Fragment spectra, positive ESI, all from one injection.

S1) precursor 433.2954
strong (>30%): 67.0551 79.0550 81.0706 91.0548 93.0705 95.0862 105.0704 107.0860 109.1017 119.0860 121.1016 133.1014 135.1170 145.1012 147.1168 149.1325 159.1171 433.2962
The ion is C26H41O5+. Collision energy 27.5.
Peaks:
- m/z 67.0551 C5H7+
- m/z 79.0550 C6H7+
- m/z 81.0706 C6H9+
- m/z 91.0548 C7H7+
- m/z 93.0705 C7H9+
- m/z 95.0862 C7H11+
- m/z 105.0704 C8H9+
- m/z 107.0860 C8H11+
- m/z 109.1017 C8H13+
- m/z 119.0860 C9H11+
- m/z 121.1016 C9H13+
- m/z 133.1014 C10H13+
- m/z 135.1170 C10H15+
- m/z 145.1012 C11H13+
- m/z 147.1168 C11H15+
- m/z 149.1325 C11H17+
- m/z 159.1171 C12H15+
- m/z 433.2962 precursor

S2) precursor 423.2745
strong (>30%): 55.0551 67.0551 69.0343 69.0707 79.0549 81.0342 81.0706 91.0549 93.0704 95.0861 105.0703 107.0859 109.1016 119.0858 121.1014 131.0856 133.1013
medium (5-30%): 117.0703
The ion is C24H39O6+. Collision energy 27.5.
Peaks:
- m/z 55.0551 C4H7+
- m/z 67.0551 C5H7+
- m/z 69.0343 C4H5O+
- m/z 69.0707 C5H9+
- m/z 79.0549 C6H7+
- m/z 81.0342 C5H5O+
- m/z 81.0706 C6H9+
- m/z 91.0549 C7H7+
- m/z 93.0704 C7H9+
- m/z 95.0861 C7H11+
- m/z 105.0703 C8H9+
- m/z 107.0859 C8H11+
- m/z 109.1016 C8H13+
- m/z 117.0703 C9H9+
- m/z 119.0858 C9H11+
- m/z 121.1014 C9H13+
- m/z 131.0856 C10H11+
- m/z 133.1013 C10H13+

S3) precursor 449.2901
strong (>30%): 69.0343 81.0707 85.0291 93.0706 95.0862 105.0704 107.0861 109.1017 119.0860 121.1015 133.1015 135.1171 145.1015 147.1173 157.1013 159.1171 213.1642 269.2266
The ion is C26H41O6+. Collision energy 27.5.
Peaks:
- m/z 69.0343 C4H5O+
- m/z 81.0707 C6H9+
- m/z 85.0291 C4H5O2+
- m/z 93.0706 C7H9+
- m/z 95.0862 C7H11+
- m/z 105.0704 C8H9+
- m/z 107.0861 C8H11+
- m/z 109.1017 C8H13+
- m/z 119.0860 C9H11+
- m/z 121.1015 C9H13+
- m/z 133.1015 C10H13+
- m/z 135.1171 C10H15+
- m/z 145.1015 C11H13+
- m/z 147.1173 C11H15+
- m/z 157.1013 C12H13+
- m/z 159.1171 C12H15+
- m/z 213.1642 C16H21+
- m/z 269.2266 C20H29+

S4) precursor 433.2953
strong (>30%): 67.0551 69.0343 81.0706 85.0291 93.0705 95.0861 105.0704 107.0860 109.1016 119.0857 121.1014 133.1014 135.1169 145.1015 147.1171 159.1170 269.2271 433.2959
The ion is C26H41O5+. Collision energy 27.5.
Peaks:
- m/z 67.0551 C5H7+
- m/z 69.0343 C4H5O+
- m/z 81.0706 C6H9+
- m/z 85.0291 C4H5O2+
- m/z 93.0705 C7H9+
- m/z 95.0861 C7H11+
- m/z 105.0704 C8H9+
- m/z 107.0860 C8H11+
- m/z 109.1016 C8H13+
- m/z 119.0857 C9H11+
- m/z 121.1014 C9H13+
- m/z 133.1014 C10H13+
- m/z 135.1169 C10H15+
- m/z 145.1015 C11H13+
- m/z 147.1171 C11H15+
- m/z 159.1170 C12H15+
- m/z 269.2271 C20H29+
- m/z 433.2959 precursor

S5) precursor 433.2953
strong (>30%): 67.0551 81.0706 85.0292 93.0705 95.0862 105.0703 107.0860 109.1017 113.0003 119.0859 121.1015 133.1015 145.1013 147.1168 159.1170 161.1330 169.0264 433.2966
The ion is C26H41O5+. Collision energy 27.5.
Peaks:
- m/z 67.0551 C5H7+
- m/z 81.0706 C6H9+
- m/z 85.0292 C4H5O2+
- m/z 93.0705 C7H9+
- m/z 95.0862 C7H11+
- m/z 105.0703 C8H9+
- m/z 107.0860 C8H11+
- m/z 109.1017 C8H13+
- m/z 119.0859 C9H11+
- m/z 121.1015 C9H13+
- m/z 133.1015 C10H13+
- m/z 145.1013 C11H13+
- m/z 147.1168 C11H15+
- m/z 159.1170 C12H15+
- m/z 161.1330 C12H17+
- m/z 433.2966 precursor

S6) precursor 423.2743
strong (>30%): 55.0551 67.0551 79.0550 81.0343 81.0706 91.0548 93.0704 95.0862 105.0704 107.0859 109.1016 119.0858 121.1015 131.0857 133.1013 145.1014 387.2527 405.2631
The ion is C24H39O6+. Collision energy 27.5.
Peaks:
- m/z 55.0551 C4H7+
- m/z 67.0551 C5H7+
- m/z 79.0550 C6H7+
- m/z 81.0343 C5H5O+
- m/z 81.0706 C6H9+
- m/z 91.0548 C7H7+
- m/z 93.0704 C7H9+
- m/z 95.0862 C7H11+
- m/z 105.0704 C8H9+
- m/z 107.0859 C8H11+
- m/z 109.1016 C8H13+
- m/z 119.0858 C9H11+
- m/z 121.1015 C9H13+
- m/z 131.0857 C10H11+
- m/z 133.1013 C10H13+
- m/z 145.1014 C11H13+

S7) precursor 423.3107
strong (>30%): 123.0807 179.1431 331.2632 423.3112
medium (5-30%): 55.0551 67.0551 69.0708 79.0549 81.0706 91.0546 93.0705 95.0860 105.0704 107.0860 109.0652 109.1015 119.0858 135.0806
C25H43O5+; most likely C25H42O5 as [M+H]+. No structure assigned. Collision energy 27.5.
Peaks:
- m/z 55.0551 C4H7+
- m/z 67.0551 C5H7+
- m/z 69.0708 C5H9+
- m/z 79.0549 C6H7+
- m/z 81.0706 C6H9+
- m/z 91.0546 C7H7+
- m/z 93.0705 C7H9+
- m/z 95.0860 C7H11+
- m/z 105.0704 C8H9+
- m/z 107.0860 C8H11+
- m/z 109.0652 C7H9O+
- m/z 109.1015 C8H13+
- m/z 119.0858 C9H11+
- m/z 123.0807 C8H11O+
- m/z 135.0806 C9H11O+
- m/z 179.1431 C12H19O+
- m/z 331.2632 C22H35O2+ (C3H8O3 lost)
- m/z 423.3112 precursor
Structure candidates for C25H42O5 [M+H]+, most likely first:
- CCCCCc1oc(C=CCCCCCCCCC(=O)OCC(O)CO)c(C)c1C (in silico) 16%
- none of these 84%

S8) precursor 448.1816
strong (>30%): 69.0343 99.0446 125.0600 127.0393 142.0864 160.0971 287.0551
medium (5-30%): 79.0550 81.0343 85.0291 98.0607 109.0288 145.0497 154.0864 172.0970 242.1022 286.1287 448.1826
The ion is C19H30NO11+. Collision energy 27.5.
Peaks:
- m/z 69.0343 C4H5O+
- m/z 79.0550 C6H7+
- m/z 81.0343 C5H5O+
- m/z 85.0291 C4H5O2+
- m/z 98.0607 C5H8NO+
- m/z 99.0446 C5H7O2+
- m/z 109.0288 C6H5O2+
- m/z 125.0600 C7H9O2+
- m/z 127.0393 C6H7O3+
- m/z 142.0864 C7H12NO2+
- m/z 145.0497 C6H9O4+
- m/z 154.0864 C8H12NO2+
- m/z 160.0971 C7H14NO3+
- m/z 172.0970 C8H14NO3+
- m/z 242.1022 C11H16NO5+
- m/z 286.1287 C13H20NO6+
- m/z 448.1826 precursor

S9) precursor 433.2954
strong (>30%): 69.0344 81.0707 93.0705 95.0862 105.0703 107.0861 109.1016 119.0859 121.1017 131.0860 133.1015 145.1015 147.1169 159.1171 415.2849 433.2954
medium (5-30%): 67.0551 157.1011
The ion is C26H41O5+. Collision energy 27.5.
Peaks:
- m/z 67.0551 C5H7+
- m/z 69.0344 C4H5O+
- m/z 81.0707 C6H9+
- m/z 93.0705 C7H9+
- m/z 95.0862 C7H11+
- m/z 105.0703 C8H9+
- m/z 107.0861 C8H11+
- m/z 109.1016 C8H13+
- m/z 119.0859 C9H11+
- m/z 121.1017 C9H13+
- m/z 131.0860 C10H11+
- m/z 133.1015 C10H13+
- m/z 145.1015 C11H13+
- m/z 147.1169 C11H15+
- m/z 157.1011 C12H13+
- m/z 159.1171 C12H15+
- m/z 415.2849 C26H39O4+ (H2O lost)
- m/z 433.2954 precursor

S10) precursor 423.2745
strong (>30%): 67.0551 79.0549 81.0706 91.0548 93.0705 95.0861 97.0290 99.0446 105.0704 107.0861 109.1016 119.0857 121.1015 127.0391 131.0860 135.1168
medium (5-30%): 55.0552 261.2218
The ion is C24H39O6+. Collision energy 27.5.
Peaks:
- m/z 55.0552 C4H7+
- m/z 67.0551 C5H7+
- m/z 79.0549 C6H7+
- m/z 81.0706 C6H9+
- m/z 91.0548 C7H7+
- m/z 93.0705 C7H9+
- m/z 95.0861 C7H11+
- m/z 97.0290 C5H5O2+
- m/z 99.0446 C5H7O2+
- m/z 105.0704 C8H9+
- m/z 107.0861 C8H11+
- m/z 109.1016 C8H13+
- m/z 119.0857 C9H11+
- m/z 121.1015 C9H13+
- m/z 127.0391 C6H7O3+
- m/z 131.0860 C10H11+
- m/z 135.1168 C10H15+
- m/z 261.2218 C18H29O+

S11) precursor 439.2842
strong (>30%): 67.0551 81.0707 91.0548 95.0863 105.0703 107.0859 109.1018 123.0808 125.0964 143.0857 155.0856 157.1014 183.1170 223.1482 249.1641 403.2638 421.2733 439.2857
The ion is C28H39O4+. Collision energy 27.5.
Peaks:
- m/z 67.0551 C5H7+
- m/z 81.0707 C6H9+
- m/z 91.0548 C7H7+
- m/z 95.0863 C7H11+
- m/z 105.0703 C8H9+
- m/z 107.0859 C8H11+
- m/z 109.1018 C8H13+
- m/z 123.0808 C8H11O+
- m/z 125.0964 C8H13O+
- m/z 143.0857 C11H11+
- m/z 155.0856 C12H11+
- m/z 157.1014 C12H13+
- m/z 183.1170 C14H15+
- m/z 223.1482 C17H19+
- m/z 249.1641 C19H21+
- m/z 403.2638 C28H35O2+ (2 H2O lost)
- m/z 439.2857 precursor
Structure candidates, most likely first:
- CC1=C(C)C(=O)OC(C(C)(O)C2CCC3C4C5OC5C5(O)CC(O)CCC5(C)C4CCC32C)C1 as [M+H-2H2O]+ 6%
- CC1=C(C)C(=O)OC(C(C)(O)C2CCC3C4CC=C5C(O)C=CC(O)C5(C)C4CCC32C)C1 as [M+H-H2O]+ (in silico) 5%
- CC1=C(C)C(=O)OC(C(C)(O)C2CCC3C4C(O)C=C5C=CCC(O)C5(C)C4CCC32C)C1 as [M+H-H2O]+ (in silico) 4%
- none of these 85%

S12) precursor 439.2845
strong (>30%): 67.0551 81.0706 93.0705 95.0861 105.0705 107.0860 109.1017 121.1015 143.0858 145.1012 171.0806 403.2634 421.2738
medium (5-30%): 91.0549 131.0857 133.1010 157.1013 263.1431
C28H39O4+; most likely C28H38O4 as [M+H]+. No structure assigned. Likely class: Steroids and steroid derivatives. Collision energy 27.5.
Peaks:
- m/z 67.0551 C5H7+
- m/z 81.0706 C6H9+
- m/z 91.0549 C7H7+
- m/z 93.0705 C7H9+
- m/z 95.0861 C7H11+
- m/z 105.0705 C8H9+
- m/z 107.0860 C8H11+
- m/z 109.1017 C8H13+
- m/z 121.1015 C9H13+
- m/z 131.0857 C10H11+
- m/z 133.1010 C10H13+
- m/z 143.0858 C11H11+
- m/z 145.1012 C11H13+
- m/z 157.1013 C12H13+
- m/z 171.0806 C12H11O+
- m/z 263.1431 C19H19O+
- m/z 403.2634 C28H35O2+ (2 H2O lost)
- m/z 421.2738 C28H37O3+ (H2O lost)

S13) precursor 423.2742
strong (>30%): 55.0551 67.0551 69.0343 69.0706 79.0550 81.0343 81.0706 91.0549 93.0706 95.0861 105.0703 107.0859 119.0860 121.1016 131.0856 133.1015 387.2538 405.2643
The ion is C24H39O6+. Collision energy 27.5.
Peaks:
- m/z 55.0551 C4H7+
- m/z 67.0551 C5H7+
- m/z 69.0343 C4H5O+
- m/z 69.0706 C5H9+
- m/z 79.0550 C6H7+
- m/z 81.0343 C5H5O+
- m/z 81.0706 C6H9+
- m/z 91.0549 C7H7+
- m/z 93.0706 C7H9+
- m/z 95.0861 C7H11+
- m/z 105.0703 C8H9+
- m/z 107.0859 C8H11+
- m/z 119.0860 C9H11+
- m/z 121.1016 C9H13+
- m/z 131.0856 C10H11+
- m/z 133.1015 C10H13+
- m/z 387.2538 C24H35O4+ (2 H2O lost)
- m/z 405.2643 C24H37O5+ (H2O lost)

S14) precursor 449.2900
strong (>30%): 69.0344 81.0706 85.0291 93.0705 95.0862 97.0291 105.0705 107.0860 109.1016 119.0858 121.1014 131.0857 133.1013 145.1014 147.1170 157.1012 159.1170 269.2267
The ion is C26H41O6+. Collision energy 27.5.
Peaks:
- m/z 69.0344 C4H5O+
- m/z 81.0706 C6H9+
- m/z 85.0291 C4H5O2+
- m/z 93.0705 C7H9+
- m/z 95.0862 C7H11+
- m/z 97.0291 C5H5O2+
- m/z 105.0705 C8H9+
- m/z 107.0860 C8H11+
- m/z 109.1016 C8H13+
- m/z 119.0858 C9H11+
- m/z 121.1014 C9H13+
- m/z 131.0857 C10H11+
- m/z 133.1013 C10H13+
- m/z 145.1014 C11H13+
- m/z 147.1170 C11H15+
- m/z 157.1012 C12H13+
- m/z 159.1170 C12H15+
- m/z 269.2267 C20H29+

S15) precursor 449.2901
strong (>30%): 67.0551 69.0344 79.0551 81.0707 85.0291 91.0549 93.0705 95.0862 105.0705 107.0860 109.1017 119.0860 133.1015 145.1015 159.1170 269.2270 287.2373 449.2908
The ion is C26H41O6+. Likely class: Prenol lipids. Collision energy 27.5.
Peaks:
- m/z 67.0551 C5H7+
- m/z 69.0344 C4H5O+
- m/z 79.0551 C6H7+
- m/z 81.0707 C6H9+
- m/z 85.0291 C4H5O2+
- m/z 91.0549 C7H7+
- m/z 93.0705 C7H9+
- m/z 95.0862 C7H11+
- m/z 105.0705 C8H9+
- m/z 107.0860 C8H11+
- m/z 109.1017 C8H13+
- m/z 119.0860 C9H11+
- m/z 133.1015 C10H13+
- m/z 145.1015 C11H13+
- m/z 159.1170 C12H15+
- m/z 269.2270 C20H29+
- m/z 287.2373 C20H31O+
- m/z 449.2908 precursor

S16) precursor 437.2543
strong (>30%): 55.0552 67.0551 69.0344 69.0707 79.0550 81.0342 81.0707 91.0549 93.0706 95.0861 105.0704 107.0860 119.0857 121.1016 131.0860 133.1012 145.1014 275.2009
The ion is C24H37O7+. Collision energy 27.5.
Peaks:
- m/z 55.0552 C4H7+
- m/z 67.0551 C5H7+
- m/z 69.0344 C4H5O+
- m/z 69.0707 C5H9+
- m/z 79.0550 C6H7+
- m/z 81.0342 C5H5O+
- m/z 81.0707 C6H9+
- m/z 91.0549 C7H7+
- m/z 93.0706 C7H9+
- m/z 95.0861 C7H11+
- m/z 105.0704 C8H9+
- m/z 107.0860 C8H11+
- m/z 119.0857 C9H11+
- m/z 121.1016 C9H13+
- m/z 131.0860 C10H11+
- m/z 133.1012 C10H13+
- m/z 145.1014 C11H13+
- m/z 275.2009 C18H27O2+

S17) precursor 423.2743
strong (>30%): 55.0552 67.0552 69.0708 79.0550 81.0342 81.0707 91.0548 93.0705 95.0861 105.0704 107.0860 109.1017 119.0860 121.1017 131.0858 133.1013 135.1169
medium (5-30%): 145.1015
The ion is C24H39O6+. Collision energy 27.5.
Peaks:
- m/z 55.0552 C4H7+
- m/z 67.0552 C5H7+
- m/z 69.0708 C5H9+
- m/z 79.0550 C6H7+
- m/z 81.0342 C5H5O+
- m/z 81.0707 C6H9+
- m/z 91.0548 C7H7+
- m/z 93.0705 C7H9+
- m/z 95.0861 C7H11+
- m/z 105.0704 C8H9+
- m/z 107.0860 C8H11+
- m/z 109.1017 C8H13+
- m/z 119.0860 C9H11+
- m/z 121.1017 C9H13+
- m/z 131.0858 C10H11+
- m/z 133.1013 C10H13+
- m/z 135.1169 C10H15+
- m/z 145.1015 C11H13+

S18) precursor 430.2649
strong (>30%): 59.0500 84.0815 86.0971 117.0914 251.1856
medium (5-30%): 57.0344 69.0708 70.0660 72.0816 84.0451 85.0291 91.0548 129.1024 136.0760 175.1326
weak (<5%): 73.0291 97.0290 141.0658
The ion is C18H40NO10+. Collision energy 27.5.
Peaks:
- m/z 57.0344 C3H5O+
- m/z 59.0500 C3H7O+
- m/z 69.0708 C5H9+
- m/z 73.0291 C3H5O2+
- m/z 85.0291 C4H5O2+
- m/z 91.0548 C7H7+
- m/z 97.0290 C5H5O2+
- m/z 117.0914 C6H13O2+
- m/z 175.1326 C9H19O3+
- m/z 251.1856 C12H27O5+

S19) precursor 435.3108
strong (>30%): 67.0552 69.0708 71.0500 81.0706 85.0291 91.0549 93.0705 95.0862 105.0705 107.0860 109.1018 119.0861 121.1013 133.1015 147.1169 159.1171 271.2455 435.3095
The ion is C26H43O5+. Collision energy 27.5.
Peaks:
- m/z 67.0552 C5H7+
- m/z 69.0708 C5H9+
- m/z 71.0500 C4H7O+
- m/z 81.0706 C6H9+
- m/z 85.0291 C4H5O2+
- m/z 91.0549 C7H7+
- m/z 93.0705 C7H9+
- m/z 95.0862 C7H11+
- m/z 105.0705 C8H9+
- m/z 107.0860 C8H11+
- m/z 109.1018 C8H13+
- m/z 119.0861 C9H11+
- m/z 121.1013 C9H13+
- m/z 133.1015 C10H13+
- m/z 147.1169 C11H15+
- m/z 159.1171 C12H15+
- m/z 435.3095 precursor

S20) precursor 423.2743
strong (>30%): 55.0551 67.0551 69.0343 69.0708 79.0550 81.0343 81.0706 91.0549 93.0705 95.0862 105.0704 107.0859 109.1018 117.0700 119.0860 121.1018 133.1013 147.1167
The ion is C24H39O6+. Collision energy 27.5.
Peaks:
- m/z 55.0551 C4H7+
- m/z 67.0551 C5H7+
- m/z 69.0343 C4H5O+
- m/z 69.0708 C5H9+
- m/z 79.0550 C6H7+
- m/z 81.0343 C5H5O+
- m/z 81.0706 C6H9+
- m/z 91.0549 C7H7+
- m/z 93.0705 C7H9+
- m/z 95.0862 C7H11+
- m/z 105.0704 C8H9+
- m/z 107.0859 C8H11+
- m/z 109.1018 C8H13+
- m/z 117.0700 C9H9+
- m/z 119.0860 C9H11+
- m/z 121.1018 C9H13+
- m/z 133.1013 C10H13+
- m/z 147.1167 C11H15+

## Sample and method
Study organism: Lycium chinense
Mass spectrometer: Q Exactive
Project: Reference metabolome of Lycium chinense, several tissues, redundant spectra removed
